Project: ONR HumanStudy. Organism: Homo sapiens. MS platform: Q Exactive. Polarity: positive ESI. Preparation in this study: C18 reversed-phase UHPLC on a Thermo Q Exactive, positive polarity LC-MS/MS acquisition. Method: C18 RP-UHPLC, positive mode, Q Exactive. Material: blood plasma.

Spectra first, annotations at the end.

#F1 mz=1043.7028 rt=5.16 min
60.081 <4%> [C3H10N+]
86.096 <16%> [C5H12N+]
104.107 <92%> [C5H14NO+]
105.110 <4%>
125.000 <5%> [C2H6O4P+]
184.073 <100%> [C5H15NO4P+]
185.077 <5%>
504.345 <5%>
522.355 <29%>
523.359 <8%>
#F2 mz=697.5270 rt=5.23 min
67.055 <2%>
71.074 <3%>
81.070 <3%>
83.086 <2%>
86.096 <100%> [C5H12N+]
87.100 <3%>
89.060 <2%>
91.928 <2%>
95.086 <2%>
104.108 <9%> [C5H14NO+]
109.102 <2%>
125.001 <3%>
146.982 <80%> [C2H5NaO4P+]
184.073 <89%>
280.268 <3%>
300.803 <2%>
474.474 <3%>
475.476 <3%>
514.460 <93%>
515.461 <41%>
516.475 <2%>
638.451 <61%> [C34H66NNaO6P+ (loss of C3H9N)]
639.455 <30%>
697.525 <19%> [C37H75N2NaO6P+ precursor]
#F3 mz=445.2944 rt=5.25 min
81.070 <3%>
95.085 <5%> [C7H11+]
99.044 <6%> [C5H7O2+]
107.085 <6%> [C8H11+]
109.101 <8%> [C8H13+]
121.101 <13%> [C9H13+]
127.041 <2%>
131.087 <3%>
133.101 <6%> [C10H13+]
135.118 <3%>
143.087 <3%>
145.101 <6%> [C11H13+]
147.117 <8%> [C11H15+]
149.098 <2%>
151.114 <4%>
157.088 <3%>
157.101 <18%> [C12H13+]
158.104 <3%>
159.117 <14%> [C12H15+]
160.122 <2%>
171.117 <7%> [C13H15+]
173.133 <3%>
175.112 <7%> [C12H15O+]
184.073 <8%>
197.132 <4%>
211.148 <3%>
225.167 <2%>
253.170 <2%>
253.194 <54%> [C19H25+ (loss of C8H16O5)]
254.198 <13%>
271.205 <100%> [C19H27O+ (loss of C8H14O4)]
272.208 <24%>
273.218 <2%>
399.288 <3%>
427.292 <3%>
445.295 <15%> [C27H41O5+ precursor]
#F4 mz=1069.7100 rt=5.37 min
71.073 <3%>
86.096 <42%> [C5H12N+]
91.927 <4%>
95.086 <3%>
98.982 <3%>
104.107 <100%> [C5H14NO+]
105.111 <3%>
146.982 <29%> [C2H5NaO4P+]
184.073 <69%>
231.928 <3%>
273.087 <3%>
277.872 <3%>
315.089 <3%>
341.307 <4%>
487.279 <26%>
546.353 <28%>
547.364 <5%>
578.469 <3%>
#F5 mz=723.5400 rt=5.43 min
67.054 <7%> [C5H7+]
69.070 <6%> [C5H9+]
71.073 <7%>
79.055 <3%>
81.070 <9%> [C6H9+]
83.086 <4%>
86.096 <100%> [C5H12N+]
87.100 <4%>
89.060 <3%>
91.054 <5%> [C7H7+]
93.070 <5%> [C7H9+]
95.085 <9%> [C7H11+]
107.086 <2%>
109.102 <4%>
119.087 <4%>
121.103 <5%>
133.102 <3%>
146.982 <88%> [C2H5NaO4P+]
184.073 <56%>
185.080 <6%>
186.080 <3%>
203.182 <4%>
266.287 <3%>
280.263 <5%> [C18H34NO+]
283.262 <7%> [C18H35O2+]
361.273 <11%>
364.260 <7%>
500.492 <4%>
540.395 <3%>
540.475 <82%>
541.479 <39%>
542.490 <24%>
664.466 <44%> [C36H68NNaO6P+ (loss of C3H9N)]
665.471 <21%>
666.481 <15%> [C36H70NNaO6P+ (loss of C3H7N)]
723.542 <15%> [C39H77N2NaO6P+ precursor]
#F6 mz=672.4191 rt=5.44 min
57.070 <6%> [C4H9+]
67.055 <9%> [C5H7+]
71.073 <5%>
71.086 <4%> [C5H11+]
81.070 <4%> [C6H9+]
83.085 <2%>
85.101 <2%>
86.096 <79%> [C5H12N+]
87.100 <4%>
95.085 <5%> [C7H11+]
109.101 <18%> [C8H13+]
125.000 <2%>
146.982 <74%> [C2H5NaO4P+]
173.117 <4%>
184.073 <35%>
357.106 <4%> [C14H23NaO7P+]
467.374 <5%> [C28H51O5+]
489.355 <100%>
490.358 <38%>
491.362 <6%>
613.347 <46%> [C30H55NaO9P+ (loss of C3H9N)]
614.350 <19%>
615.352 <3%>
672.420 <14%> [C33H64NNaO9P+ precursor]
#F7 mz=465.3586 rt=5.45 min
55.055 <26%> [C4H7+]
57.070 <41%> [C4H9+]
67.055 <49%> [C5H7+]
69.070 <36%> [C5H9+]
71.086 <74%> [C5H11+]
81.070 <75%> [C6H9+]
83.086 <50%> [C6H11+]
93.070 <38%> [C7H9+]
95.085 <83%> [C7H11+]
99.080 <56%> [C6H11O+]
105.070 <31%> [C8H9+]
107.087 <34%> [C8H11+]
109.101 <48%> [C8H13+]
119.086 <40%> [C9H11+]
121.101 <42%> [C9H13+]
131.085 <39%> [C10H11+]
133.101 <36%> [C10H13+]
145.101 <34%> [C11H13+]
147.117 <33%> [C11H15+]
149.134 <27%>
151.112 <37%> [C10H15O+]
161.133 <37%> [C12H17+]
175.150 <26%>
184.074 <100%> [C9H12O4+•]
277.220 <26%>
315.232 <38%>
331.268 <30%>
387.327 <41%> [C26H43O2+ (loss of C2H6O3)]
401.340 <47%> [C27H45O2+ (loss of CH2O2 + H2O)]
411.327 <73%> [C28H43O2+ (loss of 3 H2O)]
412.329 <31%>
413.342 <30%>
429.337 <96%> [C28H45O3+ (loss of 2 H2O)]
430.339 <37%>
431.351 <32%>
447.347 <51%> [C28H47O4+ (loss of H2O)]
#F8 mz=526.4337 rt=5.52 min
57.070 <8%> [C4H9+]
71.086 <8%> [C5H11+]
81.070 <2%>
85.102 <5%> [C6H13+]
86.097 <5%>
89.060 <100%>
90.064 <4%>
93.070 <3%>
97.102 <5%> [C7H13+]
104.107 <17%>
105.111 <4%>
107.071 <2%>
133.086 <67%>
134.091 <6%>
135.118 <4%>
177.112 <17%>
184.073 <27%> [C9H12O4+•]
185.079 <6%>
262.253 <7%> [C18H32N+]
279.234 <4%>
327.201 <33%> [C14H31O8+ (loss of C13H29N)]
328.210 <6%>
#F9 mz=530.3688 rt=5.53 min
57.070 <11%> [C4H9+]
67.055 <4%> [C5H7+]
67.910 <4%>
71.083 <5%>
71.086 <33%> [C5H11+]
73.029 <100%> [C3H5O2+]
81.071 <5%> [C6H9+]
85.102 <24%> [C6H13+]
89.060 <73%>
95.086 <9%> [C7H11+]
97.102 <6%> [C7H13+]
110.005 <5%>
121.066 <41%>
133.086 <35%>
137.134 <6%>
147.082 <8%>
155.144 <6%> [C10H19O+]
161.135 <6%>
165.093 <38%>
177.114 <10%>
184.076 <22%> [C12H10NO+]
209.121 <9%>
236.240 <7%>
247.208 <7%>
264.271 <9%>
281.251 <6%>
291.234 <11%> [C19H31O2+]
359.208 <34%> [C18H31O7+ (loss of C10H21NO)]
360.216 <7%>
#F10 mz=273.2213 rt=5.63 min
69.070 <1%> [C5H9+]
81.071 <2%> [C6H9+ (loss of C13H20O)]
88.076 <1%>
95.086 <2%> [C7H11+ (loss of C12H18O)]
97.065 <4%> [C6H9O+ (loss of C13H20)]
106.086 <1%>
107.086 <2%> [C8H11+ (loss of C11H18O)]
109.102 <2%> [C8H13+ (loss of C11H16O)]
111.080 <3%> [C7H11O+ (loss of C12H18)]
121.066 <2%>
133.103 <2%>
135.080 <3%> [C9H11O+ (loss of C10H18)]
135.118 <1%> [C10H15+ (loss of C9H14O)]
145.101 <3%> [C11H13+ (loss of C8H16O)]
149.098 <2%>
163.114 <2%>
175.151 <1%>
177.165 <1%>
189.130 <1%>
189.165 <1%>
199.151 <1%>
201.164 <9%> [C15H21+ (loss of C4H8O)]
202.170 <2%>
217.161 <1%>
255.212 <1%> [C19H27+ (loss of H2O)]
256.266 <1%>
258.198 <3%> [C18H26O+•]
273.220 <100%> [C19H29O+ precursor]
#F11 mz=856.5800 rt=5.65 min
57.071 <2%>
81.070 <2%>
86.096 <30%> [C5H12N+]
91.924 <2%>
95.086 <2%>
125.001 <4%>
146.982 <33%>
184.073 <100%> [C5H15NO4P+]
673.525 <2%>
675.542 <2%>
#F12 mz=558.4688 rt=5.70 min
55.055 <14%> [C4H7+]
57.070 <35%> [C4H9+]
67.054 <18%> [C5H7+]
69.070 <54%> [C5H9+]
71.086 <31%> [C5H11+]
81.070 <53%> [C6H9+]
83.085 <60%> [C6H11+]
95.085 <58%> [C7H11+]
97.101 <67%> [C7H13+]
107.085 <16%> [C8H11+]
109.101 <43%> [C8H13+]
111.117 <41%> [C8H15+]
119.086 <18%> [C9H11+]
121.101 <23%> [C9H13+]
123.117 <27%> [C9H15+]
125.132 <15%> [C9H17+]
133.101 <32%> [C10H13+]
135.118 <17%>
141.127 <18%> [C9H17O+]
147.117 <23%> [C11H15+]
149.132 <14%> [C11H17+]
151.112 <15%> [C10H15O+]
155.143 <25%> [C10H19O+]
161.132 <16%> [C12H17+]
163.150 <14%>
165.127 <15%> [C11H17O+]
179.146 <14%>
189.164 <44%> [C14H21+]
207.174 <33%> [C14H23O+]
245.226 <41%> [C18H29+]
263.236 <57%> [C18H31O+]
281.247 <70%> [C18H33O2+]
282.249 <16%>
299.257 <100%> [C18H35O3+]
300.260 <21%>
447.347 <15%>
#F13 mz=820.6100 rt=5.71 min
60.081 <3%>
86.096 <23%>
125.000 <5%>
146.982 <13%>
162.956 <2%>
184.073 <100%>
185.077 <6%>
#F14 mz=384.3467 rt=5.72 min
55.055 <10%> [C4H7+]
57.070 <20%> [C4H9+]
67.055 <6%> [C5H7+]
69.070 <31%> [C5H9+]
71.086 <19%> [C5H11+]
81.070 <17%> [C6H9+]
83.085 <37%> [C6H11+]
85.101 <10%> [C6H13+]
86.061 <5%> [C4H8NO+]
93.070 <7%> [C7H9+]
95.085 <22%> [C7H11+]
97.065 <8%> [C6H9O+]
97.101 <36%> [C7H13+]
100.076 <12%> [C5H10NO+]
107.085 <7%> [C8H11+]
109.101 <16%> [C8H13+]
111.081 <10%> [C7H11O+]
111.117 <19%> [C8H15+]
114.091 <12%> [C6H12NO+]
121.101 <13%> [C9H13+]
123.118 <9%>
125.096 <8%> [C8H13O+]
125.134 <5%>
128.107 <9%> [C7H14NO+]
135.117 <17%> [C10H15+]
139.113 <5%>
142.124 <5%>
149.134 <13%>
163.148 <8%> [C12H19+]
184.073 <13%>
303.304 <19%> [C22H39+ (loss of CH7NO3)]
304.312 <6%>
321.314 <32%> [C22H41O+ (loss of CH5NO2)]
322.317 <8%>
338.341 <100%> [C22H44NO+ (loss of CH2O2)]
339.345 <36%>
#F15 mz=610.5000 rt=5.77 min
55.055 <15%> [C4H7+]
57.071 <9%> [C4H9+]
67.054 <68%> [C5H7+]
69.071 <36%> [C5H9+]
71.050 <7%> [C4H7O+]
73.029 <9%> [C3H5O2+]
81.070 <100%> [C6H9+]
83.086 <35%> [C6H11+]
89.060 <13%>
93.070 <22%> [C7H9+]
95.085 <100%> [C7H11+]
97.066 <7%> [C6H9O+]
97.102 <30%> [C7H13+]
107.087 <30%> [C8H11+]
109.101 <48%> [C8H13+]
111.118 <14%> [C8H15+]
115.878 <7%>
119.087 <14%> [C9H11+]
121.103 <39%>
123.082 <7%>
123.118 <30%>
135.118 <15%>
137.134 <14%>
139.113 <15%>
147.118 <10%>
149.133 <15%> [C11H17+]
173.135 <9%>
189.114 <12%> [C12H15NO+•]
223.172 <7%>
277.220 <28%>
279.232 <66%> [C18H31O2+]
280.238 <11%>
295.230 <35%> [C21H29N+•]
447.354 <13%>
557.461 <13%>
575.476 <10%>
#F16 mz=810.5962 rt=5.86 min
60.081 <2%>
86.096 <15%> [C5H12N+]
125.000 <5%> [C2H6O4P+]
146.982 <11%>
184.073 <100%> [C5H15NO4P+]
185.077 <6%>
#F17 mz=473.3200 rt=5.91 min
57.019 <3%>
57.070 <4%> [C4H9+]
99.931 <4%>
116.028 <3%>
230.837 <4%>
249.067 <30%> [C13H14O3P+]
281.849 <4%>
305.129 <51%> [C17H22O3P+ (loss of C12H24)]
306.135 <9%>
361.193 <100%> [C21H30O3P+ (loss of C8H16)]
362.196 <30%>
417.255 <30%> [C25H38O3P+ (loss of C4H8)]
418.266 <14%> [C25H39O3P+•]
473.324 <6%>
#F18 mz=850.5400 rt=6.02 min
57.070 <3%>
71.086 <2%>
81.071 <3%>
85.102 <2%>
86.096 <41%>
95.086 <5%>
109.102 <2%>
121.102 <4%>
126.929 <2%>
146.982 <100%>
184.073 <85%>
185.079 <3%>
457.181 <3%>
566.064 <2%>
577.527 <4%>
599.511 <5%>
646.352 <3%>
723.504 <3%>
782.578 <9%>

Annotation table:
F1 (1043.7028): Ion formula C52H105N2O14P2+; adduct and structure open. Class: Glycerophospholipids.
F2 (697.5270): [M+Na]+ of SM 32:1;O2, C37H75N2O6P.
F3 (445.2944): Ion C27H41O5+, likely [M+H]+ of C27H40O5; structure open.
F4 (1069.7100): Ion formula C52H108N2NaO14P2+; adduct and structure open. Class: Glycerophospholipids.
F5 (723.5400): Ion C39H77N2NaO6P+, likely [M+Na]+ of C39H77N2O6P; structure open.
F6 (672.4191): [M+Na]+ of PC 25:1;O, C33H64NO9P. Estimated probability 0.94.
F7 (465.3586): C28H49O5+ fits the precursor and fragments; [M+H]+ of C28H48O5. Structure not assigned.
F8 (526.4337): Ion C27H60NO8+, likely [M+NH4]+ of C27H56O8; structure open. Estimated probability 0.91.
Candidates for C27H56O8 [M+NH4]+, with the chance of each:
CCCCCCCCCCCCCOCCOCCOCCOCCOCCOCCOCCO 15%
CCCCCCCCCCCC(C)OCCOCCOCCOCCOCCOCCOCCO (in silico) 7%
something else 78%
F9 (530.3688): Ion formula C28H52NO8+; adduct and structure open. Estimated probability 0.91.
F10 (273.2213): Ion C19H29O+, likely [M+H]+ of C19H28O; structure open.
F11 (856.5800): [M+H]+ of PC 42:9, C50H82NO8P.
F12 (558.4688): Ion C32H64NO6+, likely [M+NH4]+ of C32H60O6; structure open. Estimated probability 0.93.
F13 (820.6100): Unassigned.
F14 (384.3467): Ion C23H46NO3+, likely [M+H]+ of C23H45NO3; structure open. Estimated probability 0.95.
Candidates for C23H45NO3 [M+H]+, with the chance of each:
23-amino-23-oxotricosanoic acid, NC(=O)CCCCCCCCCCCCCCCCCCCCCC(=O)O 14%
something else 86%
F15 (610.5000): Ion formula C36H68NO6+; adduct and structure open.
F16 (810.5962): Ion C46H85NO8P+, likely [M+H]+ of C46H84NO8P; structure open. Class: Glycerophospholipids.
F17 (473.3200): Ion C29H46O3P+, likely [M+H]+ of C29H45O3P; structure open.
Candidates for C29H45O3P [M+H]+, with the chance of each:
CC(C)(C)c1ccc(OP(C)(=O)Oc2ccc(C(C)(C)C)cc2C(C)(C)C)c(C(C)(C)C)c1 25%
bis(2,4-ditert-butylphenyl) methyl phosphite, COP(Oc1ccc(C(C)(C)C)cc1C(C)(C)C)Oc1ccc(C(C)(C)C)cc1C(C)(C)C 14%
Cc1cc(C(C)(C)C)c(OP(O)Oc2ccc(C(C)(C)C)cc2C(C)(C)C)c(C(C)(C)C)c1 11%
something else 50%
F18 (850.5400): No confident match or formula.
